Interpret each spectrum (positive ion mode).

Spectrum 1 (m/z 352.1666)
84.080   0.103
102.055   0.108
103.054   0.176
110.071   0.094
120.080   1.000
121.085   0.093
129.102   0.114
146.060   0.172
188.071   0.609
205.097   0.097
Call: Main product ions: 188.071 C11H10NO2+, 120.080 C8H10N+, 103.054 C8H7+. C20H21N3O3, [M+H]+: H-phe-trp-oh or an isomer (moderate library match). NC(Cc1ccccc1)C(=O)NC(Cc1c[nH]c2ccccc12)C(=O)O. Compound class: Organic acids and derivatives > Carboxylic acids and derivatives. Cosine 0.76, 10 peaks. Observed at 4.2 min.

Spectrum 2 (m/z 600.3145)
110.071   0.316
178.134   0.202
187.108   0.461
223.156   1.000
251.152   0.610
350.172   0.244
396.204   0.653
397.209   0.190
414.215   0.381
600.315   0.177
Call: Ion C29H42N7O7+, likely [M+H]+ of C29H41N7O7; structure open. Likely class: Polypeptides. Confidence 0.95. Observed at 3.6 min.
Ranked candidates for C29H41N7O7 [M+H]+: CCC(C)C(NC(=O)C(N)Cc1cnc[nH]1)C(=O)NC(Cc1ccc(O)cc1)C(=O)N1CCCC1C(=O)NC(C)C(=O)O (in silico) (0.10) | CC(C)CC(NC(=O)C(N)Cc1cnc[nH]1)C(=O)NC(Cc1ccc(O)cc1)C(=O)N1CCCC1C(=O)NC(C)C(=O)O (in silico) (0.04) | something else (0.86)

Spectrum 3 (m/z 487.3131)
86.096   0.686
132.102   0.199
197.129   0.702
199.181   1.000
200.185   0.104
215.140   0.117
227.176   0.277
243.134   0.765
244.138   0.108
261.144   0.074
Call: Peaks explained: 243.134 C11H19N2O4+, 199.181 C11H23N2O+, 197.129 C10H17N2O2+, 86.096 C5H12N+. Ion C23H43N4O7+, likely [M+H]+ of C23H42N4O7; structure open. Confidence 0.99. Observed at 4.2 min.

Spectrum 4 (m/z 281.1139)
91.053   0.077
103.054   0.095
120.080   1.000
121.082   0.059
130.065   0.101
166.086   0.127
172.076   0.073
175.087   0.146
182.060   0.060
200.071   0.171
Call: Neutral formula C13H16N2O5 ([M+H]+); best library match Asp-Phe, SMILES NC(CC(=O)O)C(=O)NC(Cc1ccccc1)C(=O)O. (Organic acids and derivatives > Carboxylic acids and derivatives). Observed at 3.1 min.

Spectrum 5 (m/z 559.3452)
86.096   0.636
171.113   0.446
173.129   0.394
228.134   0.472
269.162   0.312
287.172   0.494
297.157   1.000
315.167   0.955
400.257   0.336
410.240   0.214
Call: Ion C25H47N6O8+, likely [M+H]+ of C25H46N6O8; structure open. Confidence 0.95. Observed at 4.1 min.

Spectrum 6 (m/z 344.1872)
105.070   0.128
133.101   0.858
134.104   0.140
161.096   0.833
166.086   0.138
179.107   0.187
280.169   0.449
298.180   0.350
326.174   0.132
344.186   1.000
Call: Ion formula C20H26NO4+; adduct and structure open. Confidence 0.99. Observed at 4.2 min.

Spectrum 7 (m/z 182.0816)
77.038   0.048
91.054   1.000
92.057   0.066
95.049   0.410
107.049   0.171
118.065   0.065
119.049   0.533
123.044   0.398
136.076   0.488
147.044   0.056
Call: Putatively Tyrosine (C9H11NO3, [M+H]+): NC(Cc1ccc(O)cc1)C(=O)O. Belongs to Organic acids and derivatives / Carboxylic acids and derivatives. Observed at 0.9 min.

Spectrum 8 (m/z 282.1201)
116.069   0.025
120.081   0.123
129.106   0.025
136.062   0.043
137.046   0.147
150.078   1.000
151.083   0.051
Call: Main product ions: 150.078 C6H8N5+, 137.046 C5H5N4O+. Ion formula C11H16N5O4+; adduct and structure open. Likely class: Purine nucleosides. Confidence 1.00. Observed at 1.9 min.

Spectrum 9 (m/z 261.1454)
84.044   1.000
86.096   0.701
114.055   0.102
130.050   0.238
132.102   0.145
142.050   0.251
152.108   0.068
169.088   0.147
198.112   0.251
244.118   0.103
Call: Peaks explained: 198.112 C10H16NO3+, 142.050 C6H8NO3+, 132.102 C6H14NO2+, 130.050 C5H8NO3+, 86.096 C5H12N+, 84.044 C4H6NO+. Tentative: gamma-Glutamylleucine (C11H20N2O5, [M+H]+), CC(C)CC(N=C(O)CCC(N)C(=O)O)C(=O)O, or a close isomer. Compound class: Carboxylic acids and derivatives. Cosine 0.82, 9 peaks. Observed at 3.2 min.

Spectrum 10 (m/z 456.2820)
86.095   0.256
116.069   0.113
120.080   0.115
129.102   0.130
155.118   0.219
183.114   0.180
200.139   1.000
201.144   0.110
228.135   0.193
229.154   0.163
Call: Ion C21H38N5O6+, likely [M+H]+ of C21H37N5O6; structure open. Confidence 0.94. Observed at 4.0 min.
Ranked candidates for C21H37N5O6 [M+H]+: CC(C)CC(NC(=O)C(N)CC(N)=O)C(=O)NC(CC(C)C)C(=O)N1CCCC1C(=O)O (in silico) (0.05) | CCC(C)C(NC(=O)C(N)CC(N)=O)C(=O)NC(CC(C)C)C(=O)N1CCCC1C(=O)O (in silico) (0.04) | CCC(C)C(NC(=O)C(CC(C)C)NC(=O)C(N)CC(N)=O)C(=O)N1CCCC1C(=O)O (in silico) (0.03) | something else (0.88)

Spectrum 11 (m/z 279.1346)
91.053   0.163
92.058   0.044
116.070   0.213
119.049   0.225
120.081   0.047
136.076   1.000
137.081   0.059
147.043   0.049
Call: C14H18N2O4, [M+H]+: tyrosyl-proline or an isomer (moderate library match). C(N)(Cc1ccc(O)cc1)C(=O)N1CCCC1C(=O)O. Compound class: Organic acids and derivatives / Carboxylic acids and derivatives. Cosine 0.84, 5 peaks. Observed at 2.7 min.

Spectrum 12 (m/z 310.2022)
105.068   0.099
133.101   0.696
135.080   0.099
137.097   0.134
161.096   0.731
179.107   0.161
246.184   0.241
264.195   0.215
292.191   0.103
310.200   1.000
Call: Ion formula C17H28NO4+; adduct and structure open. Confidence 1.00. Observed at 4.1 min.

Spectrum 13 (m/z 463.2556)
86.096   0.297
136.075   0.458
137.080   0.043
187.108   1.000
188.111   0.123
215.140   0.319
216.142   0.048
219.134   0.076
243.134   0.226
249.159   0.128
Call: Ion C23H35N4O6+, likely [M+H]+ of C23H34N4O6; structure open. Likely class: Polypeptides. Confidence 0.98. Observed at 3.6 min.
Ranked candidates for C23H34N4O6 [M+H]+: CCC(C)C(N)C(=O)NC(Cc1ccc(O)cc1)C(=O)N1CCCC1C(=O)NC(C)C(=O)O (in silico) (0.05) | CC(C)CC(N)C(=O)NC(Cc1ccc(O)cc1)C(=O)N1CCCC1C(=O)NC(C)C(=O)O (in silico) (0.05) | something else (0.90)

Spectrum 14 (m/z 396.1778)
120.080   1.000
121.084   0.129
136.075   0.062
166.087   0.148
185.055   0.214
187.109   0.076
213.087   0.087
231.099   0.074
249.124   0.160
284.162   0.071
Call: Ion C18H26N3O7+, likely [M+H]+ of C18H25N3O7; structure open. Confidence 0.96. Observed at 3.3 min.
Ranked candidates for C18H25N3O7 [M+H]+: Phe-Glu-Thr, CC(O)C(NC(=O)C(CCC(=O)O)NC(=O)C(N)Cc1ccccc1)C(=O)O (0.06) | Glu-Phe-Thr, CC(O)C(NC(=O)C(Cc1ccccc1)NC(=O)C(N)CCC(=O)O)C(=O)O (0.05) | something else (0.89)

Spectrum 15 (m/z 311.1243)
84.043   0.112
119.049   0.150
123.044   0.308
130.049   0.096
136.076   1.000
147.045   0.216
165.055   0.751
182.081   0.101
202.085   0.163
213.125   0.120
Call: [M+H]+ of Glutamyltyrosine (C14H18N2O6); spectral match. NC(CCC(=O)NC(Cc1ccc(O)cc1)C(=O)O)C(=O)O Isomers are not excluded. (Organic acids and derivatives > Carboxylic acids and derivatives). Observed at 2.0 min.

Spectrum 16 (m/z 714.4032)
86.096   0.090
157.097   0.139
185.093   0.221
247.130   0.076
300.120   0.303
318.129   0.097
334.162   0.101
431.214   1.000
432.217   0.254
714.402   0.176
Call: Ion C32H56N7O11+, likely [M+H]+ of C32H55N7O11; structure open. Confidence 0.93. Observed at 4.2 min.

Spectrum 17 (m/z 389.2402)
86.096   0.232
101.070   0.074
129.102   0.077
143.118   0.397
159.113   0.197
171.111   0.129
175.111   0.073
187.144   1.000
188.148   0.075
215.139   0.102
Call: Ion C17H33N4O6+, likely [M+H]+ of C17H32N4O6; structure open. Confidence 0.97. Observed at 3.5 min.

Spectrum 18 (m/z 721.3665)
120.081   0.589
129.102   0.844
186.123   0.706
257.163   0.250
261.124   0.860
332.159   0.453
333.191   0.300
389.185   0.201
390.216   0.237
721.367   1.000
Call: Fragments: 261.124 C14H17N2O3+, 186.123 C8H16N3O2+, 129.102 C6H13N2O+. Ion C36H49N8O8+, likely [M+H]+ of C36H48N8O8; structure open. Confidence 0.90. Observed at 4.3 min.

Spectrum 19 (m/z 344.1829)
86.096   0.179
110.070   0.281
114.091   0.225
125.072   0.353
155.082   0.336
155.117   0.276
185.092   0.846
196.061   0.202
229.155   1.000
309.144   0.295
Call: Ion C15H26N3O6+, likely [M+H]+ of C15H25N3O6; structure open. Confidence 0.94. Observed at 3.4 min.
Ranked candidates for C15H25N3O6 [M+H]+: Asp-Pro-Ile, CCC(C)C(NC(=O)C1CCCN1C(=O)C(N)CC(=O)O)C(=O)O (0.16) | Asp-Pro-Leu, CC(C)CC(NC(=O)C1CCCN1C(=O)C(N)CC(=O)O)C(=O)O (0.12) | something else (0.72)

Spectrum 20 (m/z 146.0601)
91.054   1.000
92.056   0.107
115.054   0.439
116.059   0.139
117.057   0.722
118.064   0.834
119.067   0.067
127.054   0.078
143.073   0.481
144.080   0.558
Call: Ion formula C9H8NO+; adduct and structure open. Likely class: Indoles and derivatives. May be an in-source fragment. Confidence 1.00. Observed at 3.1 min.

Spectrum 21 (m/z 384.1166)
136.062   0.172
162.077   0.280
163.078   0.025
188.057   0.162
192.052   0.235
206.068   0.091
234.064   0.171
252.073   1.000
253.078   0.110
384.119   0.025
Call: Characteristic ions: 136.062 protonated adenine. Putatively S-N6-succinyladenosine (C14H17N5O8, [M+H]+): O=C(O)CC(Nc1ncnc2c1ncn2C1OC(CO)C(O)C1O)C(=O)O. (Purine nucleosides). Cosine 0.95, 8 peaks. Observed at 2.9 min.

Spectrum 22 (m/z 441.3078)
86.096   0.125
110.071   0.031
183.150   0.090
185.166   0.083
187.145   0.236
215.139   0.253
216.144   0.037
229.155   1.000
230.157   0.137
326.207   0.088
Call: Ion C22H41N4O5+, likely [M+H]+ of C22H40N4O5; structure open. Confidence 0.95. Observed at 4.1 min.

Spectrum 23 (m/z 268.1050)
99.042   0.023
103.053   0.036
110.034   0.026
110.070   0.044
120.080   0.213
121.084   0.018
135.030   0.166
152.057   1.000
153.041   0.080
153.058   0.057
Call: Diagnostic: 152.057 protonated guanine. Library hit: 2'-Deoxyguanosine; C10H13N5O4; [M+H]+; Nc1nc(=O)c2ncn(C3CC(O)C(CO)O3)c2[nH]1. Compound class: Nucleosides, nucleotides, and analogues / Purine nucleosides. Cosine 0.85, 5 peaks. Observed at 1.5 min.

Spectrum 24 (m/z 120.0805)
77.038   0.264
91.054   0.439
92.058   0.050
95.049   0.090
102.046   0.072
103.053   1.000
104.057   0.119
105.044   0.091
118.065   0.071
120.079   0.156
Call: Ion formula C8H10N+; adduct and structure open. May be an in-source fragment. Confidence 1.00. Observed at 1.5 min.

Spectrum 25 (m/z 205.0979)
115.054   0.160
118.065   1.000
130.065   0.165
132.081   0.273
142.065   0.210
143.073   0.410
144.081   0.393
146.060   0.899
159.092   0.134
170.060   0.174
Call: Fragments: 146.060 C9H8NO+, 144.081 C10H10N+, 132.081 C9H10N+, 118.065 C8H8N+. Tryptophan, C11H12N2O2, [M+H]+, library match (level 2). SMILES NC(Cc1c[nH]c2ccccc12)C(=O)O Stereochemistry is not determined. Belongs to Organoheterocyclic compounds > Indoles and derivatives. Observed at 3.0 min.

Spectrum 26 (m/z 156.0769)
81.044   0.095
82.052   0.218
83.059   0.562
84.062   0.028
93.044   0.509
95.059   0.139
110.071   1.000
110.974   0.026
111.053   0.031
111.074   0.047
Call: Level 2: histidine | C6H9N3O2 | [M+H]+ | NC(Cc1cnc[nH]1)C(=O)O. Belongs to Organic acids and derivatives > Carboxylic acids and derivatives. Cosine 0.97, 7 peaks. Observed at 0.7 min.

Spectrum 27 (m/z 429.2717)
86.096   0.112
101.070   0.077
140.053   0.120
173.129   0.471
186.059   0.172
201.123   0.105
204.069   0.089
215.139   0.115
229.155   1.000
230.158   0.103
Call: Fragment formulas: 229.155 C11H21N2O3+, 215.139 C10H19N2O3+, 201.123 C9H17N2O3+, 86.096 C5H12N+. Ion C20H37N4O6+, likely [M+H]+ of C20H36N4O6; structure open. Confidence 0.96. Observed at 3.9 min.
Ranked candidates for C20H36N4O6 [M+H]+: CCC(C)C(NC(=O)C1CCCN1C(=O)C(NC(=O)C(N)C(C)O)C(C)C)C(=O)O (in silico) (0.07) | CC(C)CC(NC(=O)C1CCCN1C(=O)C(NC(=O)C(N)C(C)O)C(C)C)C(=O)O (in silico) (0.06) | something else (0.87)

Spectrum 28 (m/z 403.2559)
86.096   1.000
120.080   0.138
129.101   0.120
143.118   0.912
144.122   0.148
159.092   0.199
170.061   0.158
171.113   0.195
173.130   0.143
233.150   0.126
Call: Peaks explained: 143.118 C7H15N2O+, 86.096 C5H12N+. Ion C18H35N4O6+, likely [M+H]+ of C18H34N4O6; structure open. Confidence 0.95. Observed at 3.8 min.

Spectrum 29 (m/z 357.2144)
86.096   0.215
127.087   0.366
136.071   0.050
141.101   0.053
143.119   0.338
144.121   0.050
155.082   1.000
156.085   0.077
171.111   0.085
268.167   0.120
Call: Ion C16H29N4O5+, likely [M+H]+ of C16H28N4O5; structure open. Confidence 0.97. Observed at 3.2 min.
Ranked candidates for C16H28N4O5 [M+H]+: CC(C)CC(NC(=O)CNC(=O)C1CCCN1)C(=O)NC(C)C(=O)O (in silico) (0.09) | CCC(C)C(NC(=O)CNC(=O)C1CCCN1)C(=O)NC(C)C(=O)O (in silico) (0.08) | something else (0.83)

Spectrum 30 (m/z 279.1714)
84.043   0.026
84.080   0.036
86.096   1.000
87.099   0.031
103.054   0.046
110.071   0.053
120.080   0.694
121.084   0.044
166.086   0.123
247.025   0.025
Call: C15H22N2O3, seen as [M+H]+. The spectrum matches H-Leu-Phe-OH, CC(C)CC(N)C(=O)NC(Cc1ccccc1)C(=O)O (MSI level 2). Isomers are not excluded. Compound class: Organic acids and derivatives / Carboxylic acids and derivatives. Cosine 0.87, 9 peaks. Observed at 3.9 min.

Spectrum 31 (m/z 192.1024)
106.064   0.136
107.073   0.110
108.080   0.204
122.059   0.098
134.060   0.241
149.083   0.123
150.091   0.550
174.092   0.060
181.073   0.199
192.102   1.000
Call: Ion formula C11H14NO2+; adduct and structure open. Likely class: Pyridines and derivatives. Confidence 1.00. Observed at 4.0 min.

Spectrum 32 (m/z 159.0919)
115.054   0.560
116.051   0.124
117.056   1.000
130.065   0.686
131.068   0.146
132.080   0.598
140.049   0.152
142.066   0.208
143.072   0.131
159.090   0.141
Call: Main product ions: 142.066 C10H8N+, 132.080 C9H10N+, 130.065 C9H8N+, 115.054 C9H7+. Ion C10H11N2+, likely [M+H]+ of C10H10N2; structure open. Likely class: Indoles and derivatives. Confidence 0.94. Observed at 3.1 min.
Ranked candidates for C10H10N2 [M+H]+: 1,2,3,4-tetrahydropyrrolo[2,3-b]indole, c1ccc2c3c([nH]c2c1)NCC3 (0.39) | 3-(aziridin-2-yl)-1H-indole, c1ccc2c(C3CN3)c[nH]c2c1 (0.10) | 2-(1H-indol-3-yl)ethanimine, N=CCc1c[nH]c2ccccc12 (0.06) | something else (0.45)

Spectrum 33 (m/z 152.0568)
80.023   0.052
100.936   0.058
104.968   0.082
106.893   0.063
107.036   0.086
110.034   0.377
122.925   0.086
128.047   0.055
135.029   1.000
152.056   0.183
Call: Peaks explained: 135.029 C5H3N4O+, 110.034 C4H4N3O+, 107.036 C4H3N4+. Ion formula C5H6N5O+; adduct and structure open. Likely class: Imidazopyrimidines. Confidence 1.00. Observed at 1.1 min.

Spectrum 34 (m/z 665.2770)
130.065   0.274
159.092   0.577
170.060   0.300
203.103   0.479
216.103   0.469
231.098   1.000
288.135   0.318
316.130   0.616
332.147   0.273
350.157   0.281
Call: Fragment formulas: 316.130 C16H18N3O4+, 231.098 C10H11N6O+. Ion C29H41N6O12+, likely [M+H]+ of C29H40N6O12; structure open. Likely class: Polypeptides. Confidence 0.99. Observed at 3.5 min.
Ranked candidates for C29H40N6O12 [M+H]+: CC(O)C(NC(=O)C(CCC(=O)O)NC(=O)C(NC(=O)C(CCC(=O)O)NC(=O)C(N)Cc1c[nH]c2ccccc12)C(C)O)C(=O)O (in silico) (0.23) | something else (0.77)

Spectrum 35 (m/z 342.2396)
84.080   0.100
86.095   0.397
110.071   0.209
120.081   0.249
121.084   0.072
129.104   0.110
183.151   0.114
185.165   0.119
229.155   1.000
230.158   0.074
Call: Ion C17H32N3O4+, likely [M+H]+ of C17H31N3O4; structure open. Confidence 0.95. Observed at 4.0 min.

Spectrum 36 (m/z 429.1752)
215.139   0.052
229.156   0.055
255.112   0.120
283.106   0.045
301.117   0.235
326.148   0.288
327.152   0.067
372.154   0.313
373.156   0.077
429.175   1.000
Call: Ion C19H26N4NaO6+, likely [M+Na]+ of C19H26N4O6; structure open. Likely class: Polypeptides. Confidence 0.96. Observed at 3.9 min.
Ranked candidates for C19H26N4O6 [M+Na]+: CC(=O)NC(C)C(=O)NC(Cc1ccccc1)C(=O)NC(C)C(=O)NCC(=O)O (in silico) (0.16) | something else (0.84)

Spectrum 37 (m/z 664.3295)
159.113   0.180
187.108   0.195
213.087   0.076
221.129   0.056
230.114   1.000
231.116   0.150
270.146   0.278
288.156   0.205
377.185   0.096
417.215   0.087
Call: Main product ions: 288.156 C13H18N7O+, 187.108 C8H15N2O3+, 159.113 C7H15N2O2+. Ion C30H46N7O10+, likely [M+H]+ of C30H45N7O10; structure open. Likely class: Peptidomimetics. Confidence 0.97. Observed at 3.8 min.
Ranked candidates for C30H45N7O10 [M+H]+: CC(C)C(NC(=O)C(N)CO)C(=O)NC(C(=O)NC(Cc1ccccc1)C(=O)N1CCCC1C(=O)NC(CC(N)=O)C(=O)O)C(C)O (in silico) (0.13) | something else (0.87)

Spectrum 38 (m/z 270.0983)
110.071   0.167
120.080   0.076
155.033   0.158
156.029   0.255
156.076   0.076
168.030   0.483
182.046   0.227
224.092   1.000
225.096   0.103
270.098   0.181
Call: Ion C12H16NO6+, likely [M+H]+ of C12H15NO6; structure open. Likely class: Carboxylic acids and derivatives. Confidence 0.96. Observed at 3.5 min.
Ranked candidates for C12H15NO6 [M+H]+: CC(C)CC(NC(=O)c1ccc(C(=O)O)o1)C(=O)O (in silico) (0.05) | CC(C)CC(NC(=O)c1cc(=O)c(O)co1)C(=O)O (in silico) (0.05) | something else (0.90)

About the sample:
Organism: Kyphosus vaigiensis
Mass spectrometer: maXis
Preparation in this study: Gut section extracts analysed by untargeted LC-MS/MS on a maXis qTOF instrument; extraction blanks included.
Sample metadata: treatment: Sargassum diet; material: gut (foregut or midgut); setting: farmed
Study: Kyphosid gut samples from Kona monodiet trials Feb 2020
